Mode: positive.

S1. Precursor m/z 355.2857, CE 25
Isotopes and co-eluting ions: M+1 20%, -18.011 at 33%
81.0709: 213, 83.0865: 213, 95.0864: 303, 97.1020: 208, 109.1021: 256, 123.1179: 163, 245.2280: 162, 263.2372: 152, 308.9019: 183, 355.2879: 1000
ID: The ion is C21H39O4+. RT = 7.6 min.
Peak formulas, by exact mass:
  355.2879 = C21H39O4+ precursor
  245.2280 = C18H29+
  123.1179 = C9H15+
  109.1021 = C8H13+
  97.1020 = C7H13+
  95.0864 = C7H11+
  83.0865 = C6H11+
  81.0709 = C6H9+

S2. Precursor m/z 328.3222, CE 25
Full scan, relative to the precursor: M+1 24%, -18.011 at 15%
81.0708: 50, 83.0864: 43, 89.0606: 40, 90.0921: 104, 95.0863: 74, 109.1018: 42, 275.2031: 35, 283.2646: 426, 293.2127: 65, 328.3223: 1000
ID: The ion is C20H42NO2+. RT = 7.6 min.
Peak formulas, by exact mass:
  328.3223 = C20H42NO2+ precursor
  283.2646 = C18H35O2+
  109.1018 = C8H13+
  95.0863 = C7H11+
  90.0921 = C4H12NO+
  83.0864 = C6H11+
  81.0708 = C6H9+
Possible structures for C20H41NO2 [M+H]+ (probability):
  0.25 2-(dimethylamino)ethyl hexadecanoate, CCCCCCCCCCCCCCCC(=O)OCCN(C)C
  0.07 1-(dimethylamino)ethyl hexadecanoate, CCCCCCCCCCCCCCCC(=O)OC(C)N(C)C
  0.06 N-ethyl-N-(2-hydroxyethyl)hexadecanamide, CCCCCCCCCCCCCCCC(=O)N(CC)CCO
  0.62 not listed

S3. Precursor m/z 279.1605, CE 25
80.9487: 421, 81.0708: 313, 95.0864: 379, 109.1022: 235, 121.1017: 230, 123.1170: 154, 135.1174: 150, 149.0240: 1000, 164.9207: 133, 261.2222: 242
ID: The ion is C16H23O4+. RT = 7.6 min.
Peak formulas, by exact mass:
  149.0240 = C8H5O3+
  135.1174 = C10H15+
  123.1170 = C9H15+
  121.1017 = C9H13+
  109.1022 = C8H13+
  95.0864 = C7H11+
  81.0708 = C6H9+
Possible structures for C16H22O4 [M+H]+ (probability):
  0.11 Dibutyl phthalate, CCCCOC(=O)c1ccccc1C(=O)OCCCC
  0.89 not listed

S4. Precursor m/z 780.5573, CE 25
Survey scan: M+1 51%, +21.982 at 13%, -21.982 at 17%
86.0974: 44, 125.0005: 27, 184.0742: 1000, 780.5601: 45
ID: Ion C44H79NO8P+, likely [M+H]+ of C44H78NO8P; structure open. Class: Glycerophospholipids. RT = 7.7 min.
Peak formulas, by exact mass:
  780.5601 = C44H79NO8P+ precursor
  184.0742 = C5H15NO4P+
  86.0974 = C5H12N+

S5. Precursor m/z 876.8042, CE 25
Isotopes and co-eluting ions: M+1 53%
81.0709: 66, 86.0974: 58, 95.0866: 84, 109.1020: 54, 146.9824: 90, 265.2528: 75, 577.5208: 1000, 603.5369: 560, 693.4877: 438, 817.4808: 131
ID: triacylglycerol; TG 52:2; C55H102O6; [M+NH4]+. Only the total of carbons and double bonds is known. RT = 7.7 min.
Peak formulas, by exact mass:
  109.1020 = C8H13+
  95.0866 = C7H11+
  81.0709 = C6H9+

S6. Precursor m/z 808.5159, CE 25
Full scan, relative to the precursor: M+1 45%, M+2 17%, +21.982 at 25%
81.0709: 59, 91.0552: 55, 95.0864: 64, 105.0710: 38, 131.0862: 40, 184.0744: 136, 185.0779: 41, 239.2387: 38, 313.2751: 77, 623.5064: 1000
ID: Lipid: PS 38:6 (C44H74NO10P, [M+H]+). Sum composition; the individual chains are not resolved. RT = 7.7 min.
Peak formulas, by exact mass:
  95.0864 = C7H11+
  91.0552 = C7H7+
  81.0709 = C6H9+

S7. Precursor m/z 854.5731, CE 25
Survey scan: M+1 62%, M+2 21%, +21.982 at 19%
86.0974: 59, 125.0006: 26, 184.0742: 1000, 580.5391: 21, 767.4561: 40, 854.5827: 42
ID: [M+H]+ of PC 42:10, C50H80NO8P (rule-based lipid annotation). Sum composition; the individual chains are not resolved. RT = 7.7 min.
Peak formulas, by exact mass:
  854.5827 = C50H81NO8P+ precursor
  184.0742 = C5H15NO4P+
  86.0974 = C5H12N+

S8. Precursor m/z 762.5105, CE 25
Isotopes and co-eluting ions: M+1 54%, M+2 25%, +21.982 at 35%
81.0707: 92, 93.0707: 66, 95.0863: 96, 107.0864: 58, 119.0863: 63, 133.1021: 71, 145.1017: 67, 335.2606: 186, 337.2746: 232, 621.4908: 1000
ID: [M+H]+ of PE 38:7, C43H72NO8P (rule-based lipid annotation). Sum composition; the individual chains are not resolved. RT = 7.7 min.
Peak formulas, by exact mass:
  335.2606 = C21H35O3+
  145.1017 = C11H13+
  133.1021 = C10H13+
  119.0863 = C9H11+
  107.0864 = C8H11+
  95.0863 = C7H11+
  93.0707 = C7H9+
  81.0707 = C6H9+

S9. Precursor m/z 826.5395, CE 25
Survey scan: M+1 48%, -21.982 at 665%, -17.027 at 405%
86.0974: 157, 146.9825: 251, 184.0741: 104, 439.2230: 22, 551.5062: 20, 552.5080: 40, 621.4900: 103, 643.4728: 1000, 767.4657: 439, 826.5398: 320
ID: Ion C46H78NNaO8P+, likely [M+Na]+ of C46H78NO8P; structure open. Class: Glycerophospholipids. RT = 7.7 min.
Peak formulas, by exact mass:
  826.5398 = C46H78NNaO8P+ precursor
  146.9825 = C2H5NaO4P+
  86.0974 = C5H12N+

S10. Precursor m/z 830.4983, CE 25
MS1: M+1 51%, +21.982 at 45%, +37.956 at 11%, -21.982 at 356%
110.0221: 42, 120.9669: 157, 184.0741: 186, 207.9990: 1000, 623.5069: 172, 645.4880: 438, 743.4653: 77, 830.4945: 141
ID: Ion C44H74NNaO10P+, likely [M+Na]+ of C44H74NO10P; structure open. Class: Glycerophospholipids. RT = 7.7 min.
Peak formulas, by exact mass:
  830.4945 = C44H74NNaO10P+ precursor
  207.9990 = C3H8NNaO6P+
  110.0221 = C3H5NNaO2+

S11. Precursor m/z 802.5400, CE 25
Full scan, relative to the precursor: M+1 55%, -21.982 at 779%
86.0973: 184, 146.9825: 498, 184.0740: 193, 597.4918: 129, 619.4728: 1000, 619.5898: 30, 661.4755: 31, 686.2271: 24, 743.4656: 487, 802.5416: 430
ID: Ion C44H78NNaO8P+, likely [M+Na]+ of C44H78NO8P; structure open. Class: Glycerophospholipids. RT = 7.7 min.
Peak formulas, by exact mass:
  802.5416 = C44H78NNaO8P+ precursor
  146.9825 = C2H5NaO4P+
  86.0973 = C5H12N+

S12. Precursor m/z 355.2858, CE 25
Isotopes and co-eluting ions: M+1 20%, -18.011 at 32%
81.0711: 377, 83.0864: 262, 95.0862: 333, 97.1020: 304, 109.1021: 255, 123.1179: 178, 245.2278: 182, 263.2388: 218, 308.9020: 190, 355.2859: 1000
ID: The ion is C21H39O4+. Possibly formed in the source. RT = 7.7 min.
Peak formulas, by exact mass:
  355.2859 = C21H39O4+ precursor
  263.2388 = C18H31O+
  245.2278 = C18H29+
  123.1179 = C9H15+
  109.1021 = C8H13+
  97.1020 = C7H13+
  95.0862 = C7H11+
  83.0864 = C6H11+
  81.0711 = C6H9+

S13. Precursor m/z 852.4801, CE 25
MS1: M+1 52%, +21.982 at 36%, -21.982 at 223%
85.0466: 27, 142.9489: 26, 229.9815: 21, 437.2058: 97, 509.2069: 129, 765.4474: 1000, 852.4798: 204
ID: Unknown. RT = 7.7 min

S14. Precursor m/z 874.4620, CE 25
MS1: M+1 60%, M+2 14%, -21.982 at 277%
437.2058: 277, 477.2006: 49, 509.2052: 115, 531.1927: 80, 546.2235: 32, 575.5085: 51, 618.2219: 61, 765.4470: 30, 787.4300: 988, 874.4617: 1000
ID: Unassigned. RT = 7.7 min

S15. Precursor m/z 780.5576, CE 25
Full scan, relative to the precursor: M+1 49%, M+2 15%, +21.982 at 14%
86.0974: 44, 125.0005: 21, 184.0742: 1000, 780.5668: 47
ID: Ion C44H79NO8P+, likely [M+H]+ of C44H78NO8P; structure open. Class: Glycerophospholipids. RT = 7.8 min.
Peak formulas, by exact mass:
  780.5668 = C44H79NO8P+ precursor
  184.0742 = C5H15NO4P+
  86.0974 = C5H12N+

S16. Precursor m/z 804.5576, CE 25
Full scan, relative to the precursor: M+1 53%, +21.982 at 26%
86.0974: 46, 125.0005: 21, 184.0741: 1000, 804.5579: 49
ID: Ion C46H79NO8P+, likely [M+H]+ of C46H78NO8P; structure open. Class: Glycerophospholipids. RT = 7.8 min.
Peak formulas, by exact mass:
  804.5579 = C46H79NO8P+ precursor
  184.0741 = C5H15NO4P+
  86.0974 = C5H12N+

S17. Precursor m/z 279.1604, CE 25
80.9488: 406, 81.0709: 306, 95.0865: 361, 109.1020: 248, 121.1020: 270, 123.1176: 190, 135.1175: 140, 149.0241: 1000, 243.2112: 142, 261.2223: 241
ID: Ion C16H23O4+, likely [M+H]+ of C16H22O4; structure open. Class: Benzene and substituted derivatives. RT = 7.8 min.
Peak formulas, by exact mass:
  149.0241 = C8H5O3+
  135.1175 = C10H15+
  123.1176 = C9H15+
  121.1020 = C9H13+
  109.1020 = C8H13+
  95.0865 = C7H11+
  81.0709 = C6H9+
Possible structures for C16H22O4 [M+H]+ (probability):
  0.20 Dibutyl phthalate, CCCCOC(=O)c1ccccc1C(=O)OCCCC
  0.04 Diisobutyl phthalate, CC(C)COC(=O)c1ccccc1C(=O)OCC(C)C
  0.76 not listed

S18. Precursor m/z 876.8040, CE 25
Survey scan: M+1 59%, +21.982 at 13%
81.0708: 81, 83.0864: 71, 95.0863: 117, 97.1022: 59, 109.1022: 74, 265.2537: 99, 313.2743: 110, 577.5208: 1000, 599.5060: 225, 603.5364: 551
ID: Lipid: TG 52:2 (C55H102O6, [M+NH4]+). RT = 7.8 min.
Peak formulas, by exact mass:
  109.1022 = C8H13+
  97.1022 = C7H13+
  95.0863 = C7H11+
  83.0864 = C6H11+
  81.0708 = C6H9+

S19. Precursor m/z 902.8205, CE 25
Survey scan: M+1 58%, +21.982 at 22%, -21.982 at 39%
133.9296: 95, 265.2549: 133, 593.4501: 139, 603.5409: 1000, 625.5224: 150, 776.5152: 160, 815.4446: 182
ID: Level 3: TG 54:3 | C57H104O6 | [M+NH4]+. Only the total of carbons and double bonds is known. RT = 7.8 min.
Peak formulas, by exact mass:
  603.5409 = C39H71O4+
  265.2549 = C18H33O+

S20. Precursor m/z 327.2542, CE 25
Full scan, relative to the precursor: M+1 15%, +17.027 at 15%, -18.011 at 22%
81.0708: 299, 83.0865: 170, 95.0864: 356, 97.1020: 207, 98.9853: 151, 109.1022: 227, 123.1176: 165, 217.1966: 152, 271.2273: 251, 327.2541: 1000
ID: The ion is C19H35O4+. RT = 7.8 min.
Peak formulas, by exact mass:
  327.2541 = C19H35O4+ precursor
  217.1966 = C16H25+
  123.1176 = C9H15+
  109.1022 = C8H13+
  97.1020 = C7H13+
  95.0864 = C7H11+
  83.0865 = C6H11+
  81.0708 = C6H9+

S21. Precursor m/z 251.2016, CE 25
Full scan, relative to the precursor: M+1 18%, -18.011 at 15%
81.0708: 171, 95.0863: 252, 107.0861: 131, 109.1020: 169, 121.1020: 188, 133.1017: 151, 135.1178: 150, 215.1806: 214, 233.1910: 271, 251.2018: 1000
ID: The ion is C16H27O2+. RT = 7.8 min.
Peak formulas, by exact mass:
  251.2018 = C16H27O2+ precursor
  233.1910 = C16H25O+
  215.1806 = C16H23+
  135.1178 = C10H15+
  133.1017 = C10H13+
  121.1020 = C9H13+
  109.1020 = C8H13+
  107.0861 = C8H11+
  95.0863 = C7H11+
  81.0708 = C6H9+

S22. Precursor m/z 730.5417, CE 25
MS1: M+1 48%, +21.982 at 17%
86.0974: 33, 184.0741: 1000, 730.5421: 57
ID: The ion is C40H77NO8P+. Class: Glycerophospholipids. RT = 7.9 min.
Peak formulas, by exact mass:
  730.5421 = C40H77NO8P+ precursor
  184.0741 = C5H15NO4P+

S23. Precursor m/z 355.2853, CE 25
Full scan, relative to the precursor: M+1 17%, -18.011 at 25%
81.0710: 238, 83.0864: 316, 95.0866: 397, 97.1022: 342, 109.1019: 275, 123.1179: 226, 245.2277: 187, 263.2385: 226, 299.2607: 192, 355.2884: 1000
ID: The ion is C21H39O4+. RT = 7.9 min.
Peak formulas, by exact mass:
  355.2884 = C21H39O4+ precursor
  299.2607 = C18H35O3+
  263.2385 = C18H31O+
  245.2277 = C18H29+
  123.1179 = C9H15+
  109.1019 = C8H13+
  97.1022 = C7H13+
  95.0866 = C7H11+
  83.0864 = C6H11+
  81.0710 = C6H9+

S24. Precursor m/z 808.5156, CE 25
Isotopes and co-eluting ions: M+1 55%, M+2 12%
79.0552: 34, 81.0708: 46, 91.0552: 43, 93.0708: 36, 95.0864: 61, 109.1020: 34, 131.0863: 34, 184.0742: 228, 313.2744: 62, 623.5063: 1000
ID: [M+H]+ of PS 38:6, C44H74NO10P (rule-based lipid annotation). RT = 7.9 min.
Peak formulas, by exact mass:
  95.0864 = C7H11+
  91.0552 = C7H7+
  81.0708 = C6H9+

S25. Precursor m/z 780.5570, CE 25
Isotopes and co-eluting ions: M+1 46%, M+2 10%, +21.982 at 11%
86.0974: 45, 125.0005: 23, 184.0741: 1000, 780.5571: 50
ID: Ion C44H79NO8P+, likely [M+H]+ of C44H78NO8P; structure open. Class: Glycerophospholipids. RT = 7.9 min.
Peak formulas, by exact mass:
  780.5571 = C44H79NO8P+ precursor
  184.0741 = C5H15NO4P+
  86.0974 = C5H12N+

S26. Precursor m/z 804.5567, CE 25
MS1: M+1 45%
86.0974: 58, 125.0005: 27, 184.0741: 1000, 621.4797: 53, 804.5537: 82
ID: PC 38:7, C46H78NO8P, [M+H]+; phosphatidylcholine by its class-specific fragments. Only the total of carbons and double bonds is known. RT = 7.9 min.
Peak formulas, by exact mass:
  804.5537 = C46H79NO8P+ precursor
  184.0741 = C5H15NO4P+
  86.0974 = C5H12N+

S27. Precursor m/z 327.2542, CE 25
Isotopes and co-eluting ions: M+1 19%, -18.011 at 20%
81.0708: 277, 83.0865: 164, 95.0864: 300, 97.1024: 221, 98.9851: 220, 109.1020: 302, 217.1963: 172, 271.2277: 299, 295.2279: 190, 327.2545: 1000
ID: The ion is C19H35O4+. RT = 8.0 min.
Peak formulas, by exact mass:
  327.2545 = C19H35O4+ precursor
  217.1963 = C16H25+
  109.1020 = C8H13+
  97.1024 = C7H13+
  95.0864 = C7H11+
  83.0865 = C6H11+
  81.0708 = C6H9+

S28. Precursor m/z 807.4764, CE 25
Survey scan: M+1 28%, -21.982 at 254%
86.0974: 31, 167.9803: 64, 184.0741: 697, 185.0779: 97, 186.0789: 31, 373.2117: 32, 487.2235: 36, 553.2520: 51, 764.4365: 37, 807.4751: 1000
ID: Unknown. RT = 8.0 min

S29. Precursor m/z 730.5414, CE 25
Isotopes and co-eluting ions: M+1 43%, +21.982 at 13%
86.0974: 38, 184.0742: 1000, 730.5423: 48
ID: The ion is C40H77NO8P+. Class: Glycerophospholipids. RT = 8.0 min.
Peak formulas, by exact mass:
  730.5423 = C40H77NO8P+ precursor
  184.0742 = C5H15NO4P+

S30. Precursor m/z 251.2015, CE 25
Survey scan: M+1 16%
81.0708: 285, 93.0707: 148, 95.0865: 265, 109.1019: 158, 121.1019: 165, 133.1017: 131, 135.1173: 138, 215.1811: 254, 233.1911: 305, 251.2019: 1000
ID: The ion is C16H27O2+. RT = 8.0 min.
Peak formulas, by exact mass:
  251.2019 = C16H27O2+ precursor
  233.1911 = C16H25O+
  215.1811 = C16H23+
  135.1173 = C10H15+
  133.1017 = C10H13+
  121.1019 = C9H13+
  109.1019 = C8H13+
  95.0865 = C7H11+
  93.0707 = C7H9+
  81.0708 = C6H9+

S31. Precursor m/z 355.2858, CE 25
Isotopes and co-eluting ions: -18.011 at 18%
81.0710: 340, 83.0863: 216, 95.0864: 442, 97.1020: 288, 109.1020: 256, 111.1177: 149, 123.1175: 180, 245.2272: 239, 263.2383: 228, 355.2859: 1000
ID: The ion is C21H39O4+. RT = 8.0 min.
Peak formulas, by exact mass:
  355.2859 = C21H39O4+ precursor
  263.2383 = C18H31O+
  123.1175 = C9H15+
  111.1177 = C8H15+
  109.1020 = C8H13+
  97.1020 = C7H13+
  95.0864 = C7H11+
  83.0863 = C6H11+
  81.0710 = C6H9+

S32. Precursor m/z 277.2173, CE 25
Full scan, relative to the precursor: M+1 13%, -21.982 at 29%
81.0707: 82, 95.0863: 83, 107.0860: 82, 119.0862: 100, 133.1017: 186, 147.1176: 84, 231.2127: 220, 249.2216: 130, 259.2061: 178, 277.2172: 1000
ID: The ion is C18H29O2+. RT = 8.0 min.
Peak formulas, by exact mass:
  277.2172 = C18H29O2+ precursor
  231.2127 = C17H27+
  147.1176 = C11H15+
  133.1017 = C10H13+
  119.0862 = C9H11+
  107.0860 = C8H11+
  95.0863 = C7H11+
  81.0707 = C6H9+

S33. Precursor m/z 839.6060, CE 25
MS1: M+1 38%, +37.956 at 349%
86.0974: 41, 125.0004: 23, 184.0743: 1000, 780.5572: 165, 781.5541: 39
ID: No confident match or formula. RT = 8.0 min

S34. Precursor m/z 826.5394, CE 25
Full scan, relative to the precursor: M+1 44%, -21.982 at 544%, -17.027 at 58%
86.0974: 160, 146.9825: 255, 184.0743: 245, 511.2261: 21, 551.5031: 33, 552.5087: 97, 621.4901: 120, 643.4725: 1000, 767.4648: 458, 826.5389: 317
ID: Ion C46H78NNaO8P+, likely [M+Na]+ of C46H78NO8P; structure open. Class: Glycerophospholipids. RT = 8.0 min.
Peak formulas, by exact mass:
  826.5389 = C46H78NNaO8P+ precursor
  643.4725 = C34H69NaO7P+
  146.9825 = C2H5NaO4P+
  86.0974 = C5H12N+

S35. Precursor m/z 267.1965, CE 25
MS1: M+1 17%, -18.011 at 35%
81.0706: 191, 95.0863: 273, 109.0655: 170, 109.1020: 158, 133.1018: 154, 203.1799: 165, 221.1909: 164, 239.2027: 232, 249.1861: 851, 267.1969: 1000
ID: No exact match. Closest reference: FA 18:2;O ([M+H]+ 297.2424), shifted by -30.0470 (-C2H6). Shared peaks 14, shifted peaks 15. Formula C16H26O3, [M+H]+. The link is tentative. RT = 8.0 min.
Peak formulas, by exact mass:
  267.1969 = C16H27O3+ precursor
  249.1861 = C16H25O2+
  221.1909 = C15H25O+
  133.1018 = C10H13+
  109.1020 = C8H13+
  109.0655 = C7H9O+
  95.0863 = C7H11+
  81.0706 = C6H9+

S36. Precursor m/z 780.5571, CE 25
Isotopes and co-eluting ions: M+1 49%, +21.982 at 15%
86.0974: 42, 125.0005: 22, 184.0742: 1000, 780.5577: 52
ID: Ion C44H79NO8P+, likely [M+H]+ of C44H78NO8P; structure open. Class: Glycerophospholipids. RT = 8.0 min.
Peak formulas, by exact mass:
  780.5577 = C44H79NO8P+ precursor
  184.0742 = C5H15NO4P+
  86.0974 = C5H12N+

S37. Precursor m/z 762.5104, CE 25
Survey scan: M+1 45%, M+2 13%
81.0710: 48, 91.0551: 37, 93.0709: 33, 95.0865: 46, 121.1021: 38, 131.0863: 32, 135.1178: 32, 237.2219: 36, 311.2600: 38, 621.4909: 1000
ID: Fragments are those of a phosphatidylethanolamine. Mass fits PE 38:7, C43H72NO8P, as [M+H]+. RT = 8.0 min.
Peak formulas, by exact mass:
  95.0865 = C7H11+
  81.0710 = C6H9+

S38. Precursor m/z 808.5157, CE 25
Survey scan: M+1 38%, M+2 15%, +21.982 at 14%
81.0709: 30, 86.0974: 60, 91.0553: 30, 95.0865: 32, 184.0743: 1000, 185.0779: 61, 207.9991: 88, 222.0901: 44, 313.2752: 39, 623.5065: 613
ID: Lipid: PS 38:6 (C44H74NO10P, [M+H]+). Sum composition; the individual chains are not resolved. RT = 8.0 min.
Peak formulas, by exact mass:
  222.0901 = C8H17NO4P+

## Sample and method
Sample origin: Mus musculus
Acquired on: Thermo Q Exactive Plus Orbitrap
Method: positive mode, reversed phase C18
Treatment: normal diet
Genotype: LBP overexpression knock-in (LBP KI/KI)
Time: 16 weeks
Material: liver
Sample: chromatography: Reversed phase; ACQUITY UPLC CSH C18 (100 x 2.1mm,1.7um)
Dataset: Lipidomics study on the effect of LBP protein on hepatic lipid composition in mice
